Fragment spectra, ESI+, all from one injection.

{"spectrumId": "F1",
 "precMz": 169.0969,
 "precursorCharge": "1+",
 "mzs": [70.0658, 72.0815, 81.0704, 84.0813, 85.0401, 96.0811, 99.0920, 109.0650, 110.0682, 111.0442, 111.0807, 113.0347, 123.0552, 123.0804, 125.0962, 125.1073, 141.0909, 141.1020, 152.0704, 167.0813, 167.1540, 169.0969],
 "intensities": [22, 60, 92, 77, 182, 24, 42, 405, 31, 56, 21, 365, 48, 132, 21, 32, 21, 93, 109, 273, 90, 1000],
 "assignment": ["C4H8N+ (loss of C4H5NO2)", "C4H10N+ (loss of C4H3NO2)", "C6H9+ (loss of C2H4N2O2)", "C5H10N+ (loss of C3H3NO2)", "C3H5N2O+ (loss of C5H8O)", "C6H10N+ (loss of C2H3NO2)", "C5H11N2+ (loss of C3H2O2)", "C7H9O+ (loss of CH4N2O)", "", "C6H7O2+ (loss of C2H6N2)", "C7H11O+ (loss of CH2N2O)", "C4H5N2O2+ (loss of C4H8)", "C6H7N2O+ (loss of C2H6O)", "", "", "C7H13N2+ (loss of CO2)", "", "C7H13N2O+ (loss of CO)", "C8H10NO2+ (loss of NH3)", "", "", "precursor"]}
Assignment: The ion is C8H13N2O2+. May be an in-source fragment. Estimated probability 0.99. It comes off at 15.4 min. CE 30.

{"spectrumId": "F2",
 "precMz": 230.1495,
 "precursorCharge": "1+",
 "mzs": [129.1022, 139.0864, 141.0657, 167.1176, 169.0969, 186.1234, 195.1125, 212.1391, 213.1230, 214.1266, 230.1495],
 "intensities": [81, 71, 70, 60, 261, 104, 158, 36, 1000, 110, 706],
 "assignment": ["C6H13N2O+", "C7H11N2O+ (loss of C3H9NO2)", "C6H9N2O2+ (loss of C4H11NO)", "C9H15N2O+ (loss of CH5NO2)", "C8H13N2O2+ (loss of C2H7NO)", "C8H16N3O2+ (loss of C2H4O)", "C10H15N2O2+ (loss of H2O + NH3)", "", "C10H17N2O3+ (loss of NH3)", "", "precursor"]}
Assignment: C10H20N3O3+; most likely C10H19N3O3 as [M+H]+. No structure assigned. Estimated probability 0.89. It comes off at 15.1 min. CE 30.
Structure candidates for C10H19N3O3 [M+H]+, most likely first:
CC(O)C1NC(=O)C(CCCCN)NC1=O (in silico), p=0.15
none of these, p=0.85

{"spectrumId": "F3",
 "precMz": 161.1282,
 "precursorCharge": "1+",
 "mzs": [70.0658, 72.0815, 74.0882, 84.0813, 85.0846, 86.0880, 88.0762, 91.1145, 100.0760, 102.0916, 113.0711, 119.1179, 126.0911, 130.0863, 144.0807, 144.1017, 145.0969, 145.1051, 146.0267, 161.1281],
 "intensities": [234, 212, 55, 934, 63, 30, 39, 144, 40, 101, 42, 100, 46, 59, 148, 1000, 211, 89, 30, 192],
 "assignment": ["C4H8N+ (loss of C3H9NO2)", "C4H10N+ (loss of C3H7NO2)", "", "C5H10N+ (loss of C2H7NO2)", "", "", "", "", "C5H10NO+ (loss of C2H7NO)", "C5H12NO+ (loss of C2H5NO)", "C5H9N2O+ (loss of C2H8O)", "C5H15N2O+ (loss of C2H2O)", "C7H12NO+ (loss of H2O + NH3)", "C6H12NO2+ (loss of CH5N)", "", "C7H14NO2+ (loss of NH3)", "C6H13N2O2+ (loss of CH4)", "", "", "precursor"]}
Assignment: The ion is C7H17N2O2+. Estimated probability 1.00. It comes off at 15.3 min. CE 30.

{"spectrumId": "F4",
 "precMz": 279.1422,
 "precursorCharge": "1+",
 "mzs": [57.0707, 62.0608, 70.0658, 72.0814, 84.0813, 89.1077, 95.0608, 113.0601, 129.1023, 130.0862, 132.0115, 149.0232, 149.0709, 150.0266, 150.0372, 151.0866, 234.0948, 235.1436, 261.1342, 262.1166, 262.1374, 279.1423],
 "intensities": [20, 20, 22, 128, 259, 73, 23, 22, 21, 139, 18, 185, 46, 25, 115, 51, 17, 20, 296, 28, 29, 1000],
 "assignment": ["C4H9+", "C2H8NO+", "C4H8N+", "C4H10N+", "C5H10N+", "C4H13N2+", "C5H7N2+", "C6H9O2+", "C6H13N2O+", "C6H12NO2+", "", "C8H5O3+", "C8H9N2O+", "", "", "C8H11N2O+", "", "", "C11H18N4NaO2+ (loss of H2O)", "C11H17N3NaO3+ (loss of NH3)", "", "precursor"]}
Assignment: The ion is C11H20N4NaO3+. Likely class: Carboxylic acids and derivatives. This ion alone may not settle the call. Estimated probability 0.97. It comes off at 15.0 min. CE 30.

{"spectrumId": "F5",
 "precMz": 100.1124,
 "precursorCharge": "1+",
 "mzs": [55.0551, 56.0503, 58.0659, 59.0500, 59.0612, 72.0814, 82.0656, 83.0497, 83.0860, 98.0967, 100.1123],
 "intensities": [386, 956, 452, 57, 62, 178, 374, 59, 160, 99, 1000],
 "assignment": ["C4H7+ (loss of C2H7N)", "C3H6N+ (loss of C3H8)", "C3H8N+ (loss of C3H6)", "", "", "C4H10N+ (loss of C2H4)", "", "", "C6H11+ (loss of NH3)", "", "precursor"]}
Assignment: The ion is C6H14N+. May be an in-source fragment. Estimated probability 0.98. It comes off at 14.9 min. CE 30.

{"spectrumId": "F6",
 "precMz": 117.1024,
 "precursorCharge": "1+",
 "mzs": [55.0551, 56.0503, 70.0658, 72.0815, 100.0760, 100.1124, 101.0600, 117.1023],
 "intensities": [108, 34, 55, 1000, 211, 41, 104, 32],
 "assignment": ["C4H7+ (loss of CH6N2O)", "", "C4H8N+ (loss of CH5NO)", "C4H10N+ (loss of CH3NO)", "C5H10NO+ (loss of NH3)", "", "", "precursor"]}
Assignment: The ion is C5H13N2O+. Estimated probability 1.00. It comes off at 14.3 min. CE 30.
Structure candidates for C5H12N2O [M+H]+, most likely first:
N-(4-aminobutyl)formamide, NCCCCNC=O (in silico), p=0.13
none of these, p=0.87

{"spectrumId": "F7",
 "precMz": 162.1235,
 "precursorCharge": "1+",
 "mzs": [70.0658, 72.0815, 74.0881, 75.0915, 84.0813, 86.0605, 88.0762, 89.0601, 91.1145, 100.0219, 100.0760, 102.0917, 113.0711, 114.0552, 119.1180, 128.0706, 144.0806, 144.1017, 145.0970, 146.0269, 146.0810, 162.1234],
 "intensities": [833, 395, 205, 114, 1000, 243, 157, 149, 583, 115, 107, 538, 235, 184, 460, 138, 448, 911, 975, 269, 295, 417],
 "assignment": ["C4H8N+ (loss of C2H8N2O2)", "C4H10N+ (loss of C2H6N2O2)", "", "C3H11N2+ (loss of C3H5NO2)", "C5H10N+ (loss of CH6N2O2)", "C4H8NO+ (loss of C2H8N2O)", "C4H10NO+ (loss of C2H6N2O)", "C4H9O2+ (loss of C2H7N3)", "", "", "C5H10NO+ (loss of CH6N2O)", "C5H12NO+ (loss of CH4N2O)", "C5H9N2O+ (loss of CH7NO)", "", "C5H15N2O+ (loss of HNCO)", "", "", "", "C6H13N2O2+ (loss of NH3)", "", "", "precursor"]}
Assignment: The ion is C6H16N3O2+. Estimated probability 0.96. It comes off at 15.2 min. CE 30.

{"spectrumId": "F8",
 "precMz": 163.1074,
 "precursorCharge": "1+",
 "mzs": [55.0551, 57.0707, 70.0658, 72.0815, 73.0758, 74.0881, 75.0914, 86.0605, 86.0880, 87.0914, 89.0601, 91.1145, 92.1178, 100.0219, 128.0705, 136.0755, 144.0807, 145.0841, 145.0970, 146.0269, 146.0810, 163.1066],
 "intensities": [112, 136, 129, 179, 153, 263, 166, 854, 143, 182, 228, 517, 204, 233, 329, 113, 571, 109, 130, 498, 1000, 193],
 "assignment": ["C4H7+", "C4H9+", "C4H8N+ (loss of C2H7NO3)", "C4H10N+ (loss of C2H5NO3)", "C3H9N2+ (loss of C3H6O3)", "", "C3H11N2+ (loss of C3H4O3)", "C4H8NO+ (loss of C2H7NO2)", "", "C4H11N2+ (loss of C2H4O3)", "C4H9O2+ (loss of C2H6N2O)", "", "", "", "C6H10NO2+ (loss of H2O + NH3)", "", "", "", "C6H13N2O2+ (loss of H2O)", "", "C6H12NO3+ (loss of NH3)", "precursor"]}
Assignment: The ion is C6H15N2O3+. Estimated probability 1.00. It comes off at 14.9 min. CE 30.

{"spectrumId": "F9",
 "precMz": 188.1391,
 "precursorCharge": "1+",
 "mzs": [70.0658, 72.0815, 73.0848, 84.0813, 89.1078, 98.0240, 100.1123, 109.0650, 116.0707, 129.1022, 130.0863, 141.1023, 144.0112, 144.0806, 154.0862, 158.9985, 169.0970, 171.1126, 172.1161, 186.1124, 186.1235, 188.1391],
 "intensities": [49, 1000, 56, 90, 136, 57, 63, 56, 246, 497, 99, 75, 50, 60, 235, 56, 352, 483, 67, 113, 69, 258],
 "assignment": ["C4H8N+", "C4H10N+", "", "C5H10N+", "C4H13N2+ (loss of C4H5NO2)", "C4H4NO2+ (loss of C4H14N2)", "C6H14N+ (loss of C2H4N2O2)", "C7H9O+ (loss of CH9N3O)", "C5H10NO2+ (loss of C3H8N2)", "C6H13N2O+ (loss of C2H5NO)", "C6H12NO2+ (loss of C2H6N2)", "C7H13N2O+ (loss of CH5NO)", "", "", "", "", "", "C8H15N2O2+ (loss of NH3)", "", "", "", "precursor"]}
Assignment: C8H18N3O2+; most likely C8H17N3O2 as [M+H]+. No structure assigned. Estimated probability 0.84. It comes off at 14.5 min. CE 30.

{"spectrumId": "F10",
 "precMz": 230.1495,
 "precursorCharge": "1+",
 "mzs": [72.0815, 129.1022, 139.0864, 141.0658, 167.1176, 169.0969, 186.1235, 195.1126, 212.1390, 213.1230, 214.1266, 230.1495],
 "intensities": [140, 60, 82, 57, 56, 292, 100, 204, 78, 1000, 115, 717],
 "assignment": ["C4H10N+", "C6H13N2O+", "C7H11N2O+ (loss of C3H9NO2)", "C6H9N2O2+ (loss of C4H11NO)", "C9H15N2O+ (loss of CH5NO2)", "C8H13N2O2+ (loss of C2H7NO)", "C8H16N3O2+ (loss of C2H4O)", "C10H15N2O2+ (loss of H2O + NH3)", "C10H18N3O2+ (loss of H2O)", "C10H17N2O3+ (loss of NH3)", "", "precursor"]}
Assignment: The ion is C10H20N3O3+. Estimated probability 0.99. It comes off at 14.6 min. CE 30.

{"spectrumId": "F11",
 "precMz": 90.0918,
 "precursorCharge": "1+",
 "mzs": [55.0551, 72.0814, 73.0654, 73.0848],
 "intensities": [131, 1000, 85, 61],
 "assignment": ["C4H7+ (loss of H2O + NH3)", "C4H10N+ (loss of H2O)", "C4H9O+ (loss of NH3)", ""]}
Assignment: C4H12NO+; most likely C4H11NO as [M+H]+. No structure assigned. Likely class: Organonitrogen compounds. Estimated probability 0.97. It comes off at 15.2 min. CE 30.
Structure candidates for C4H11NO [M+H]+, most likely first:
Dimethylethanolamine, CN(C)CCO, p=0.36
4-Amino-1-butanol, NCCCCO, p=0.09
3-aminobutan-2-ol, CC(N)C(C)O, p=0.04
none of these, p=0.51

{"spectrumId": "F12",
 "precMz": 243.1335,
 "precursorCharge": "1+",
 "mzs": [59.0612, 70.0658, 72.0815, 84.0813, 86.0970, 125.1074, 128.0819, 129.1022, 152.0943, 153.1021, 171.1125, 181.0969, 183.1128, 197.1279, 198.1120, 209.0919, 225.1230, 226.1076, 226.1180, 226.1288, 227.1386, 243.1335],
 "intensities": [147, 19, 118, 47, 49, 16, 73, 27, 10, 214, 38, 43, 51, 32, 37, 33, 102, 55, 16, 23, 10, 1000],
 "assignment": ["C2H7N2+", "C4H8N+", "C4H10N+", "C5H10N+", "C5H12N+", "C7H13N2+", "", "C6H13N2O+", "", "C8H13N2O+ (loss of C3H6O3)", "C8H15N2O2+ (loss of C3H4O2)", "C9H13N2O2+ (loss of C2H6O2)", "C9H15N2O2+ (loss of C2H4O2)", "C10H17N2O2+ (loss of CH2O2)", "C10H16NO3+ (loss of CH3NO)", "C10H13N2O3+ (loss of CH6O)", "C11H17N2O3+ (loss of H2O)", "C11H16NO4+ (loss of NH3)", "", "", "", "precursor"]}
Assignment: Ion formula probably C11H19N2O4+. Estimated probability 0.79. It comes off at 14.6 min. CE 30.

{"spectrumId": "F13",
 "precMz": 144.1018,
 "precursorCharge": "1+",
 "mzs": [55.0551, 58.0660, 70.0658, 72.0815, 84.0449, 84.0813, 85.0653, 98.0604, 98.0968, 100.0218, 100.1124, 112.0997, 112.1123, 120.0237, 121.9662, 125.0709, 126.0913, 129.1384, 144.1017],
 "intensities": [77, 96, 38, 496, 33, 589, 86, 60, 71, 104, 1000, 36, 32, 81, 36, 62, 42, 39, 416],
 "assignment": ["C4H7+ (loss of C3H7NO2)", "C3H8N+ (loss of C4H6O2)", "", "C4H10N+ (loss of C3H4O2)", "", "C5H10N+ (loss of C2H4O2)", "C5H9O+ (loss of C2H5NO)", "C5H8NO+ (loss of C2H6O)", "C6H12N+ (loss of CH2O2)", "", "C6H14N+ (loss of CO2)", "", "", "", "", "", "C7H12NO+ (loss of H2O)", "", "precursor"]}
Assignment: The ion is C7H14NO2+. Estimated probability 0.99. It comes off at 15.4 min. CE 30.

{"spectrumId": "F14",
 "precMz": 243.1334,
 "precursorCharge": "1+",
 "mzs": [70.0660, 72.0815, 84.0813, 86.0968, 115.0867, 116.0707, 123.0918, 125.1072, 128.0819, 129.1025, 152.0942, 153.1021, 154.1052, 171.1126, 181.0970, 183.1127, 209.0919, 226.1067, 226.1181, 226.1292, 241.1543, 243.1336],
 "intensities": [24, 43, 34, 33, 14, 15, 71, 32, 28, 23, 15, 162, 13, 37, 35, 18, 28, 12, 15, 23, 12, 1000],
 "assignment": ["C4H8N+", "C4H10N+", "C5H10N+", "C5H12N+", "C5H11N2O+", "C5H10NO2+", "C7H11N2+", "C7H13N2+", "", "C6H13N2O+", "", "C8H13N2O+ (loss of C3H6O3)", "", "C8H15N2O2+ (loss of C3H4O2)", "C9H13N2O2+ (loss of C2H6O2)", "C9H15N2O2+ (loss of C2H4O2)", "C10H13N2O3+ (loss of CH6O)", "C11H16NO4+ (loss of NH3)", "", "", "", "precursor"]}
Assignment: The ion is C11H19N2O4+. Estimated probability 0.93. It comes off at 15.0 min. CE 30.

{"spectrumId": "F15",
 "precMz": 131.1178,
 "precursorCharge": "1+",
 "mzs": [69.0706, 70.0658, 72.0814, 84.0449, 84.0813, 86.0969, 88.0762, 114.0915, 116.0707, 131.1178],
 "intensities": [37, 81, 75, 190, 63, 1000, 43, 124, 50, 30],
 "assignment": ["C5H9+ (loss of CH6N2O)", "", "C4H10N+ (loss of C2H5NO)", "", "C5H10N+ (loss of CH5NO)", "C5H12N+ (loss of CH3NO)", "", "C6H12NO+ (loss of NH3)", "", "precursor"]}
Assignment: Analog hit: C3 1 N-Acyl Cadaverine | C=CC(=O)NCCCCCN | [M+H]+ | delta -26.0157 | -C2H2. That gives C6H14N2O ([M+H]+). The scaffold is a hypothesis. It comes off at 15.2 min. CE 30.

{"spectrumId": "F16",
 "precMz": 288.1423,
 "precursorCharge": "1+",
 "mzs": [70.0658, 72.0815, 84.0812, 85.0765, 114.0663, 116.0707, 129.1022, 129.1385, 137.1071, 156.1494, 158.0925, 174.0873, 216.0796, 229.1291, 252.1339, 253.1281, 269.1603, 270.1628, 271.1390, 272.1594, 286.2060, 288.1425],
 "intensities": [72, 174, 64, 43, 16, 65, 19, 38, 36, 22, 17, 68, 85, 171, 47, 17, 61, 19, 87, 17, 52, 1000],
 "assignment": ["C4H8N+", "C4H10N+", "C5H10N+", "C4H9N2+", "C4H8N3O+", "C5H10NO2+", "C6H13N2O+", "C7H17N2+", "C8H13N2+", "C8H18N3+", "C6H12N3O2+", "C7H11N4Na+•", "", "C10H16N5Na+•", "", "", "", "", "", "", "", "precursor"]}
Assignment: The ion is C12H19N5NaO2+. Likely class: Carboxylic acids and derivatives. This ion alone may not settle the call. Estimated probability 0.95. It comes off at 15.4 min. CE 30.

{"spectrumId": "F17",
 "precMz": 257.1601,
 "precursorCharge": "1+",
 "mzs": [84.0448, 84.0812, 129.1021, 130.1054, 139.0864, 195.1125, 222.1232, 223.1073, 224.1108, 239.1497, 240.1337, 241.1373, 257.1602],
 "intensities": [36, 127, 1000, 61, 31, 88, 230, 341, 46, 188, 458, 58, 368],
 "assignment": ["", "C5H10N+", "C6H13N2O+", "", "", "C10H15N2O2+ (loss of CH6N2O)", "C11H16N3O2+ (loss of H2O + NH3)", "", "", "C11H19N4O2+ (loss of H2O)", "C11H18N3O3+ (loss of NH3)", "", "precursor"]}
Assignment: The ion is C11H21N4O3+. Estimated probability 0.99. It comes off at 15.1 min. CE 30.
Structure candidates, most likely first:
NCCCCC1NC(=O)C(CCC(N)=O)NC1=O as [M+H]+ (in silico), p=0.06
NC(=O)CCC(N)C(=O)NC1CCCCNC1=O as [M+H]+ (in silico), p=0.05
Gln-Lys, NCCCCC(NC(=O)C(N)CCC(N)=O)C(=O)O as [M+H-H2O]+, p=0.04
none of these, p=0.85

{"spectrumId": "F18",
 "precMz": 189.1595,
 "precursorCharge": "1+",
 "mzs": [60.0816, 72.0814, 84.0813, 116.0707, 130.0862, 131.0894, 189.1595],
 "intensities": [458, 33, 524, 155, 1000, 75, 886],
 "assignment": ["C3H10N+ protonated trimethylamine", "", "C5H10N+", "", "C6H12NO2+ (loss of C3H9N)", "", "precursor"]}
Assignment: C9H20N2O2, seen as [M+H]+. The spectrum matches Nepsilon,nepsilon,nepsilon-trimethyllysine, C[N+](C)(C)CCCCC(N)C(=O)[O-] (MSI level 2). Belongs to Organic acids and derivatives > Carboxylic acids and derivatives. It comes off at 14.9 min. CE 30.

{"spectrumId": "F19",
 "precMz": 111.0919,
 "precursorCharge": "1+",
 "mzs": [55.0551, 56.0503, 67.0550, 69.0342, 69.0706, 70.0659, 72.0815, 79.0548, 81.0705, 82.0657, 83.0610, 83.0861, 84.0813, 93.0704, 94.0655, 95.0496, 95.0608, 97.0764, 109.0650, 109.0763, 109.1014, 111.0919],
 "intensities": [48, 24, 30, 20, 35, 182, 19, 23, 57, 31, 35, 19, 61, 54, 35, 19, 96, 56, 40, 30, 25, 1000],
 "assignment": ["C4H7+ (loss of C2H4N2)", "C3H6N+ (loss of C3H5N)", "C5H7+ (loss of CH4N2)", "", "C5H9+ (loss of CH2N2)", "C4H8N+ (loss of C2H3N)", "C4H10N+ (loss of C2HN)", "", "", "C5H8N+ (loss of CH3N)", "C4H7N2+ (loss of C2H4)", "", "C5H10N+ (loss of HCN)", "", "C6H8N+ (loss of NH3)", "", "C5H7N2+ (loss of CH4)", "C5H9N2+ (loss of CH2)", "", "", "", "precursor"]}
Assignment: The ion is C6H11N2+. Estimated probability 1.00. It comes off at 14.5 min. CE 30.

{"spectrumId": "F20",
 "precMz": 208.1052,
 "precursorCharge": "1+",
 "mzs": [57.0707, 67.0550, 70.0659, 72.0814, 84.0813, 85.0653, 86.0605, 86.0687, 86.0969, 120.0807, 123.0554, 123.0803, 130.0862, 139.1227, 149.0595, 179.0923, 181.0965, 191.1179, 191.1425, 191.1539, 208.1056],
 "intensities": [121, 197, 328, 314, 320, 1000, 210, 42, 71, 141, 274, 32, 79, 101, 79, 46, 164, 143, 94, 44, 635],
 "assignment": ["C4H9+", "C5H7+", "C4H8N+", "C4H10N+", "C5H10N+", "C5H9O+", "C4H8NO+", "", "C5H12N+", "C8H10N+ (loss of H5N2NaO2)", "C6H7N2O+ (loss of C2H8NNaO)", "", "C6H12NO2+ (loss of C2H3N2Na)", "C8H15N2+ (loss of NNaO2)", "", "", "", "", "", "", "precursor"]}
Assignment: The ion is C8H15N3NaO2+. This ion alone may not settle the call. Estimated probability 0.95. It comes off at 15.5 min. CE 30.

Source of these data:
Source: Mus musculus gut microbiota
MS platform: Thermo Q Exactive Orbitrap
Sample metadata: dose: 4 g/L; material: culture medium of fecal microbiota; time: 24 h; method: HILIC positive mode; treatment: 13C-cellulose; matrix: Media
Dataset: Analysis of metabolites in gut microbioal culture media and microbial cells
